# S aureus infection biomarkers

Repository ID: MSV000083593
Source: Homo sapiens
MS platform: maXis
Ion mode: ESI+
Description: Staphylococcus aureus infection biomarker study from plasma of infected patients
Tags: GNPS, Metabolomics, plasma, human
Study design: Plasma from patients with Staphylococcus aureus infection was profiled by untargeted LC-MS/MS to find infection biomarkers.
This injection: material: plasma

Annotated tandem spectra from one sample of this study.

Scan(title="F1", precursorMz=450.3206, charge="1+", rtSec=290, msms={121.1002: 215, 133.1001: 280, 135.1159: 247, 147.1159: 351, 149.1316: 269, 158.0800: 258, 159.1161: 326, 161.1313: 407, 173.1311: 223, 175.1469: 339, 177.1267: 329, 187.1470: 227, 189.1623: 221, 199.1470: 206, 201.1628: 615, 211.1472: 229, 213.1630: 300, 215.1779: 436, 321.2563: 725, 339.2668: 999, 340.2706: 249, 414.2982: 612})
Fragment formulas: 339.2668 C24H35O+, 321.2563 C24H33+. C26H43NO5, seen as [M+H]+. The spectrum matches Glycoursodeoxycholic acid, CC(CCC(=O)NCC(=O)O)C1CCC2C3C(O)CC4CC(O)CCC4(C)C3CCC12C (MSI level 2). Could also be glycodeoxycholic acid (CC(CCC(=O)NCC(=O)O)C1CCC2C3CCC4CC(O)CCC4(C)C3CC(O)C12C). (Steroids and steroid derivatives)

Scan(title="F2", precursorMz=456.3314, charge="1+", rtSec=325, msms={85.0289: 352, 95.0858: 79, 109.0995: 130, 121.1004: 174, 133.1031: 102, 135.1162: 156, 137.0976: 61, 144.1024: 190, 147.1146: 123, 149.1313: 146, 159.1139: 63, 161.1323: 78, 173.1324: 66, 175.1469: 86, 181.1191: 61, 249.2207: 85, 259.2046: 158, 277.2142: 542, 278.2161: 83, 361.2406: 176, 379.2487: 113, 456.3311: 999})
CAR 18:2;O2, C25H45NO6, [M+H]+; acylcarnitine by its class-specific fragments.

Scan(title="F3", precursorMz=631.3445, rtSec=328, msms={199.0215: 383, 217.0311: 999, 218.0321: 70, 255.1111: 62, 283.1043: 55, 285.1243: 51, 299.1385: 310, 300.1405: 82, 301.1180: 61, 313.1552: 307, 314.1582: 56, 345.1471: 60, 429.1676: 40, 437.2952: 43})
Unassigned.

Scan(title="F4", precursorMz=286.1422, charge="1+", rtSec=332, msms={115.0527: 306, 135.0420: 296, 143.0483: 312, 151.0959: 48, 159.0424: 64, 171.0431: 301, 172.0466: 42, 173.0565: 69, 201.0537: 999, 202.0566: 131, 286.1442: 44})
Assigned ions: 201.0537 C12H9O3+, 143.0483 C10H7O+, 115.0527 C9H7+. Level 2: Piperine | C17H19NO3 | [M+H]+ | O=C(C=CC=Cc1ccc2c(c1)OCO2)N1CCCCC1. Compound class: Alkaloids and derivatives.

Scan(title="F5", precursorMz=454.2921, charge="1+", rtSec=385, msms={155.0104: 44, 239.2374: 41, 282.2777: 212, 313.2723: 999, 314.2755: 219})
Main product ions: 313.2723 C19H37O3+, 282.2777 C18H36NO+. LPE 16:0, C21H44NO7P, [M+H]+; lysophosphatidylethanolamine by its class-specific fragments.

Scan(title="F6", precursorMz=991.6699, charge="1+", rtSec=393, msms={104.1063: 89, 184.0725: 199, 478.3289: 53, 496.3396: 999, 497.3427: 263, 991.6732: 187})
Composition C48H101N2O14P2+; not identified further. Likely class: Glycerophospholipids. (p = 0.98)

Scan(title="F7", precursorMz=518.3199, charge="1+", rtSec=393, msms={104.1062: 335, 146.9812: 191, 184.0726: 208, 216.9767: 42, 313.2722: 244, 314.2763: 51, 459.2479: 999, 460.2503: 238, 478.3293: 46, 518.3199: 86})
Fragment formulas: 459.2479 C21H41NaO7P+, 313.2722 C19H37O3+, 146.9812 C2H5NaO4P+, 104.1062 C5H14NO+. C24H50NO7P, [M+Na]+: LPC 16:0 or an isomer (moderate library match). The spectrum gives chain length, not branching or attachment site. Belongs to lysophosphatidylcholine.

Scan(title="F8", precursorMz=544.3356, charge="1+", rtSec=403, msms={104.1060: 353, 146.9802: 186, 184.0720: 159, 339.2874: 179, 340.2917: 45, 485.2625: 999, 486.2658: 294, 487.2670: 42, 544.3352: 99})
Fragments: 485.2625 C23H43NaO7P+, 146.9802 C2H5NaO4P+, 104.1060 C5H14NO+. C26H52NNaO7P+; most likely C26H52NO7P as [M+Na]+. No structure assigned. Likely class: Glycerophospholipids. (p = 0.99)

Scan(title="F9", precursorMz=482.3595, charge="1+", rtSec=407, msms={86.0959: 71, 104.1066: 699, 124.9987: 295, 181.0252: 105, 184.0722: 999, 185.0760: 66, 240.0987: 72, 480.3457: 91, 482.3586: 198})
Fragments: 184.0722 C5H15NO4P+, 124.9987 C2H6O4P+, 104.1066 C5H14NO+, 86.0959 C5H12N+. LPC O-16:0, C24H52NO6P, [M+H]+ (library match). Class: ether lysophosphatidylcholine.

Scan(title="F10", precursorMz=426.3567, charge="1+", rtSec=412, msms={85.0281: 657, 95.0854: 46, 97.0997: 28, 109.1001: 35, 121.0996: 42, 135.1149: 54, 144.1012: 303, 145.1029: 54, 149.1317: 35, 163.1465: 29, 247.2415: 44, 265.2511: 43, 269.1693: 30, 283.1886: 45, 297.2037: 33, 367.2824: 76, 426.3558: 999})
Level 3: CAR 18:1 | C25H47NO4 | [M+H]+.

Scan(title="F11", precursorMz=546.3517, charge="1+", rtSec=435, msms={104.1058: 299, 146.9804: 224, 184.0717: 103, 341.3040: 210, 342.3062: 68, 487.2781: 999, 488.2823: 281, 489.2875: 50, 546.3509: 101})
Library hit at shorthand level: LPC 18:0 | C26H54NO7P | [M+Na]+. The spectrum gives chain length, not branching or attachment site. (lysophosphatidylcholine)

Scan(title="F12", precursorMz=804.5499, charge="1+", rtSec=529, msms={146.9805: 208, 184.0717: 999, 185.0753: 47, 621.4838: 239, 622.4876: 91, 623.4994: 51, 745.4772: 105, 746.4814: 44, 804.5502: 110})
[M+H]+ of PC 38:7, C46H78NO8P. (p = 0.94)

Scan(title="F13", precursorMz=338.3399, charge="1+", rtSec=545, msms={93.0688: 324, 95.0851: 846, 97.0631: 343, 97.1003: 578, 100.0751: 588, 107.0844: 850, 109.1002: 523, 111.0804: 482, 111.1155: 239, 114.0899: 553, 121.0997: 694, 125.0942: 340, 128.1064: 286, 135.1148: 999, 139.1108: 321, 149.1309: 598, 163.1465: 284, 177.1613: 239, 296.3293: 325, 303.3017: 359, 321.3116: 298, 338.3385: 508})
Peaks explained: 135.1148 C10H15+, 107.0844 C8H11+. C22H43NO, [M+H]+: FA 22:1 amide or an isomer (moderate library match). (fatty acid amide)

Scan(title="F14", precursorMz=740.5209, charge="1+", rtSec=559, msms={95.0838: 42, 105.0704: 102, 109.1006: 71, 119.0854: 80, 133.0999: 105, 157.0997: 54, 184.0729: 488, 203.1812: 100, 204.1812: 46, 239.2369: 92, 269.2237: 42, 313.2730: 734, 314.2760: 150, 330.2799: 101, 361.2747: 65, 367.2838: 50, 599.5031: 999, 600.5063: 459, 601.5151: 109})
Composition C41H75NO8P+; not identified further. Likely class: Glycerophospholipids. (p = 1.00)

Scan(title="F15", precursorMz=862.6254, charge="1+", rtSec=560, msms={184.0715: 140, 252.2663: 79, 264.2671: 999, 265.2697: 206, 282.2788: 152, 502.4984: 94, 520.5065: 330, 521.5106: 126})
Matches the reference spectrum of Hex2Cer 18:1;O2/16:0: C46H87NO13, ion [M+H]+. (dihexosylceramide)

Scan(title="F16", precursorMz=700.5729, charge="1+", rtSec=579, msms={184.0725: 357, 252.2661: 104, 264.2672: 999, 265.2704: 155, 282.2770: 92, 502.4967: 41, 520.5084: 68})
hexosylceramide; HexCer 18:1;O2/16:0; C40H77NO8; [M+H]+. Double-bond positions are not determined.

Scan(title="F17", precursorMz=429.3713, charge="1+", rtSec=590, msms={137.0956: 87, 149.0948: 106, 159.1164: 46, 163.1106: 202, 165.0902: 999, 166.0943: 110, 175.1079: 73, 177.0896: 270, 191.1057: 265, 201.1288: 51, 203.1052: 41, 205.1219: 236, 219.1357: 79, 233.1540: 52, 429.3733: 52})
Assigned ions: 191.1057 C12H15O2+, 177.0896 C11H13O2+, 165.0902 C10H13O2+. Composition C29H49O2+; not identified further. Likely class: Prenol lipids. (p = 0.99).
Structure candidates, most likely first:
Cc1c(C)c2c(c(C)c1O)C=CC(C)(CCCC(C)CCCC(C)CCCC(C)C)O2 as [M+H]+ (0.12)
Tocopherylquinone, CC1=C(C)C(=O)C(CCC(C)(O)CCCC(C)CCCC(C)CCCC(C)C)=C(C)C1=O as [M+H-H2O]+ (0.09)
Cc1c(C)c2c(c(C)c1O)CCC(C)(CCCC(C)CCCC(C)CCCC(C)(C)O)O2 as [M+H-H2O]+ (0.04)
13-hydroxy-alpha-tocopherol, Cc1c(C)c2c(c(C)c1O)CCC(C)(CCCC(C)CCCC(C)CCCC(C)CO)O2 as [M+H-H2O]+ (0.03)
none of these (0.72)

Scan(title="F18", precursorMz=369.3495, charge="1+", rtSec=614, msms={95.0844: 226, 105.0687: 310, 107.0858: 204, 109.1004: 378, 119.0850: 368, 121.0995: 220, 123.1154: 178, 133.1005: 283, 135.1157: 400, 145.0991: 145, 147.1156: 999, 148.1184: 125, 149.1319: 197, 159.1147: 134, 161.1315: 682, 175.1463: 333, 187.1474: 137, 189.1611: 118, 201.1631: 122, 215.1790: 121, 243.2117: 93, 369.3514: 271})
Composition C27H45+; not identified further. Likely class: Steroids and steroid derivatives. (p = 1.00)

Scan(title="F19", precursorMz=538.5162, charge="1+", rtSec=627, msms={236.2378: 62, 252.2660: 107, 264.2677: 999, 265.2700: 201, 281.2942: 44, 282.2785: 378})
Level 3: Cer 18:1;O2/16:0 | C34H67NO3 | [M+H]+.

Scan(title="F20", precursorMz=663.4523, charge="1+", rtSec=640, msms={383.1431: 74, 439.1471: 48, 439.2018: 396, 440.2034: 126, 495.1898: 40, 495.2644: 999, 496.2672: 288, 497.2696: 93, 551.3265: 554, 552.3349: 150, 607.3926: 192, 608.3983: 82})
Level 2: Tris(2,4-di-tert-butylphenyl)phosphate | C42H63O4P | [M+H]+ | CC(C)(C)c1ccc(OP(=O)(Oc2ccc(C(C)(C)C)cc2C(C)(C)C)Oc2ccc(C(C)(C)C)cc2C(C)(C)C)c(C(C)(C)C)c1. Belongs to Organic acids and derivatives / Organic phosphoric acids and derivatives.
